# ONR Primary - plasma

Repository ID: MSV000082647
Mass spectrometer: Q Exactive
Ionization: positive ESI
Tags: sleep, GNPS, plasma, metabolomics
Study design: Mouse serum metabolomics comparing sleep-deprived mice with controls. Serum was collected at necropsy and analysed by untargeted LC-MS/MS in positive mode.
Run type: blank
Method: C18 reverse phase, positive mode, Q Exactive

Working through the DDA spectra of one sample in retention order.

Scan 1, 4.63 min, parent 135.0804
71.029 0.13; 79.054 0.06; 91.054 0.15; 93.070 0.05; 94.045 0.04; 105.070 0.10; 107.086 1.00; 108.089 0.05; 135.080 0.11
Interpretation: C9H11O+; most likely C9H10O as [M+H]+. No structure assigned. Likely class: Benzene and substituted derivatives. Confidence 0.98.
Chance of each structure for C9H10O [M+H]+: 0.15 2,4-Dimethylbenzaldehyde, Cc1ccc(C=O)c(C)c1 | 0.09 3,4-Dimethylbenzaldehyde, Cc1ccc(C=O)cc1C | 0.05 3,5-Dimethylbenzaldehyde, Cc1cc(C)cc(C=O)c1 | 0.04 2,3-Dimethylbenzaldehyde, Cc1cccc(C=O)c1C | 0.67 something else
Peak formulas, by exact mass: 79.054: C6H7+ | 91.054: C7H7+ | 93.070: C7H9+ | 105.070: C8H9+ | 107.086: C8H11+ | 135.080: C9H11O+ (precursor)

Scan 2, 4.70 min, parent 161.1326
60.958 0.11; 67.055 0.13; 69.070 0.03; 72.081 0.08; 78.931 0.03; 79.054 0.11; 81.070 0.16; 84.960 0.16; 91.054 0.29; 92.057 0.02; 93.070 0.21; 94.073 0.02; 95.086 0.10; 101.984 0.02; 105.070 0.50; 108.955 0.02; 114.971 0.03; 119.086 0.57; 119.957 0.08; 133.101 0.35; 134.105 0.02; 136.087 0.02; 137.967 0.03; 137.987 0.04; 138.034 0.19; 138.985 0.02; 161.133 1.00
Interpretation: The ion is C12H17+. Confidence 0.99.
Peak formulas, by exact mass: 67.055: C5H7+ | 69.070: C5H9+ | 79.054: C6H7+ | 81.070: C6H9+ | 91.054: C7H7+ | 93.070: C7H9+ | 95.086: C7H11+ | 105.070: C8H9+ | 119.086: C9H11+ | 133.101: C10H13+ | 161.133: C12H17+ (precursor)

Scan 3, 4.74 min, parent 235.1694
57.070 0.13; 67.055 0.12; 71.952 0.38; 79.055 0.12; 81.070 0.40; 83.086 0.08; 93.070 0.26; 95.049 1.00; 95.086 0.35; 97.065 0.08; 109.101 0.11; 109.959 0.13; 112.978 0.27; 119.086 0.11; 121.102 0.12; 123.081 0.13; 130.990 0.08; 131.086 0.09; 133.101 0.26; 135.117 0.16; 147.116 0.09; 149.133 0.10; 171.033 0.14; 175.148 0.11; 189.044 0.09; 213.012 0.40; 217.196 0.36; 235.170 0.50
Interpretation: The ion is C15H23O2+. Confidence 0.99.
Chance of each structure for C15H22O2 [M+H]+: 0.34 Polygodial, CC1(C)CCCC2(C)C(C=O)C(C=O)=CCC12 | 0.04 CC(=O)OC1C=CC2(C)CCC3C(C)CCC132 | 0.04 14-deoxy-aspergiketone, C=C1CCC2(O)CC1C(C)C(=O)C2C=C(C)C | 0.04 C=C1CCC(C(C)C)C2C=C(C(=O)O)CCC12 | 0.54 something else
Peak formulas, by exact mass: 57.070: C4H9+ | 67.055: C5H7+ | 79.055: C6H7+ | 81.070: C6H9+ | 83.086: C6H11+ | 93.070: C7H9+ | 95.049: C6H7O+ | 95.086: C7H11+ | 97.065: C6H9O+ | 109.101: C8H13+ | 119.086: C9H11+ | 121.102: C9H13+ | 123.081: C8H11O+ | 131.086: C10H11+ | 133.101: C10H13+ | 135.117: C10H15+ | 147.116: C11H15+ | 149.133: C11H17+ | 175.148: C13H19+ | 235.170: C15H23O2+ (precursor)

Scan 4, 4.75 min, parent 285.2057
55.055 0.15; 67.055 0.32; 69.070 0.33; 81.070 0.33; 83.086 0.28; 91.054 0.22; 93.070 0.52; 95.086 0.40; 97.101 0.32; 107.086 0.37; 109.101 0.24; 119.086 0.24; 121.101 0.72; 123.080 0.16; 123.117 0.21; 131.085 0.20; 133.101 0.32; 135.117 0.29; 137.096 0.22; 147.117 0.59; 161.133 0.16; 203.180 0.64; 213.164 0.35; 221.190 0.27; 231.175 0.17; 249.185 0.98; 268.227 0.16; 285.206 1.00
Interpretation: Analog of Nephromopsic acid (CCCCCCCCCCCCCC1OC(=O)C(C)C1C(=O)O); mass difference -42.0470, -C3H6. (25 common, 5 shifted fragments) Ion C16H29O4+, neutral C16H28O4. The link is tentative.
Peak formulas, by exact mass: 55.055: C4H7+ | 67.055: C5H7+ | 69.070: C5H9+ | 81.070: C6H9+ | 83.086: C6H11+ | 91.054: C7H7+ | 93.070: C7H9+ | 95.086: C7H11+ | 97.101: C7H13+ | 107.086: C8H11+ | 109.101: C8H13+ | 119.086: C9H11+ | 121.101: C9H13+ | 123.080: C8H11O+ | 123.117: C9H15+ | 133.101: C10H13+ | 135.117: C10H15+ | 137.096: C9H13O+ | 147.117: C11H15+ | 203.180: C15H23+ | 221.190: C15H25O+ | 231.175: C16H23O+ | 249.185: C16H25O2+ | 285.206: C16H29O4+ (precursor)

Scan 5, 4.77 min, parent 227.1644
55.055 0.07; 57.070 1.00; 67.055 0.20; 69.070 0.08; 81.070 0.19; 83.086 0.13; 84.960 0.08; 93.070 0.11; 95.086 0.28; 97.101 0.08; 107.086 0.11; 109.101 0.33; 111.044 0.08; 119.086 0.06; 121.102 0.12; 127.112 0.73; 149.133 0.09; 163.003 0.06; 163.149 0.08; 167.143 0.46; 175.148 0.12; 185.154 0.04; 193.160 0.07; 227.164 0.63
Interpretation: The ion is C13H23O3+. Confidence 0.99.
Peak formulas, by exact mass: 55.055: C4H7+ | 57.070: C4H9+ | 67.055: C5H7+ | 69.070: C5H9+ | 81.070: C6H9+ | 83.086: C6H11+ | 93.070: C7H9+ | 95.086: C7H11+ | 97.101: C7H13+ | 107.086: C8H11+ | 109.101: C8H13+ | 111.044: C6H7O2+ | 119.086: C9H11+ | 121.102: C9H13+ | 127.112: C8H15O+ | 149.133: C11H17+ | 163.149: C12H19+ | 167.143: C11H19O+ | 227.164: C13H23O3+ (precursor)
